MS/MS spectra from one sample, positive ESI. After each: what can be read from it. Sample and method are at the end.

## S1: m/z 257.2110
57.0340; 39 "C3H5O+" / 57.0704; 96 "C4H9+" / 71.0858; 57 "C5H11+" / 81.0700; 22 "C6H9+" / 83.0856; 22 "C6H11+" / 85.1013; 37 "C6H13+" / 95.0855; 56 "C7H11+" / 109.1012; 37 "C8H13+" / 183.1743; 18 "C12H23O+ (C3H6O2 lost)" / 257.2111; 100 "C15H29O3+ (precursor)"
Interpretation: The ion is C15H29O3+. Class: Glycerolipids. Observed at 4.9 min.

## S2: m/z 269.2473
57.0704; 35 "C4H9+" / 67.0546; 39 "C5H7+" / 69.0702; 42 "C5H9+" / 71.0858; 35 "C5H11+" / 81.0700; 73 "C6H9+" / 83.0856; 35 "C6H11+" / 85.0649; 36 "C5H9O+" / 95.0855; 100 "C7H11+" / 109.1011; 44 "C8H13+" / 269.2485; 48 "C17H33O2+ (precursor)"
Interpretation: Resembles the [M+H]+ spectrum of FA 18:2;O (m/z 297.2424); the precursor differs by -CO. 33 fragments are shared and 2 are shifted. That gives C17H32O2 ([M+H]+). Treat the relationship as a lead only. Observed at 5.0 min.

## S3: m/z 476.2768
67.0546; 19 "C5H7+" / 79.0544; 8 "C6H7+" / 81.0700; 24 "C6H9+" / 93.0699; 13 "C7H9+" / 95.0855; 19 "C7H11+" / 107.0855; 8 "C8H11+" / 109.1010; 9 "C8H13+" / 121.1010; 9 / 184.0732; 24 "C5H15NO4P+" / 335.2579; 100 "C21H35O3+"
Interpretation: The ion is C23H43NO7P+. Class: Glycerophospholipids. Observed at 4.9 min.

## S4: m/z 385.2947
67.0546; 46 "C5H7+" / 81.0700; 86 "C6H9+" / 93.0699; 39 "C7H9+" / 95.0855; 92 "C7H11+" / 107.0855; 36 "C8H11+" / 109.1012; 49 "C8H13+" / 121.1012; 63 / 135.1168; 37 / 331.2632; 100 "C22H35O2+ (3 H2O lost)" / 349.2737; 47 "C22H37O3+ (2 H2O lost)"
Interpretation: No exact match. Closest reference: FA 18:2;O ([M+H]+ 297.2424), shifted by +88.0524 (+C4H8O2). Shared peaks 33, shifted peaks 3. Ion C22H41O5+, neutral C22H40O5. The scaffold is a hypothesis. Observed at 4.9 min.

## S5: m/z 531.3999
70.0654; 100 "C4H8N+" / 72.0810; 14 "C4H10N+" / 150.0913; 32 "C9H12NO+" / 258.2145; 9 / 334.3102; 15 "C22H40NO+" / 429.3474; 34 "C27H45N2O2+" / 447.3578; 62 "C27H47N2O3+ (CH8O4 lost)" / 477.3687; 11 "C28H49N2O4+ (3 H2O lost)" / 513.3903; 8 "C28H53N2O6+ (H2O lost)" / 531.4039; 5 "C28H55N2O7+ (precursor)"
Interpretation: Tentative composition C28H55N2O7+. Observed at 4.9 min.

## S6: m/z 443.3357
67.0546; 54 "C5H7+" / 81.0700; 92 "C6H9+" / 93.0699; 58 "C7H9+" / 95.0855; 100 "C7H11+" / 109.1012; 71 "C8H13+" / 121.1011; 92 / 184.0732; 54 "C9H12O4+•" / 186.0778; 54 / 333.2787; 77 "C22H37O2+" / 407.3155; 90 "C25H43O4+ (2 H2O lost)"
Interpretation: Ion C25H47O6+; neutral C25H46O6, RDBE 3; structure open. Observed at 5.0 min.

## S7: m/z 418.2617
57.0704; 15 "C4H9+" / 67.0546; 18 "C5H7+" / 81.0700; 29 "C6H9+" / 95.0855; 26 "C7H11+" / 109.1011; 27 "C8H13+" / 122.0270; 100 "C3H8NO2S+" / 123.1167; 18 "C9H15+" / 151.0575; 20 "C9H11S+" / 169.1222; 64 "C10H17O2+" / 279.2318; 65 "C18H31O2+"
Interpretation: Ion C21H40NO5S+, likely [M+H]+ of C21H39NO5S; structure open. Observed at 4.9 min.

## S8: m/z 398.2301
57.0340; 5 "C3H5O+" / 57.0704; 14 "C4H9+" / 71.0858; 9 "C5H11+" / 83.0857; 4 / 85.1012; 7 "C6H13+" / 95.0855; 12 "C7H11+" / 109.1012; 8 "C8H13+" / 183.1744; 7 "C12H23O+" / 201.1847; 6 "C12H25O2+" / 257.2110; 100 "C15H29O3+"
Interpretation: [M+H]+ of LPE 12:0, C17H36NO7P (rule-based lipid annotation). Observed at 4.9 min.

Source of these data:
Source given for the study: environmental samples
Acquired on: Q Exactive
Method: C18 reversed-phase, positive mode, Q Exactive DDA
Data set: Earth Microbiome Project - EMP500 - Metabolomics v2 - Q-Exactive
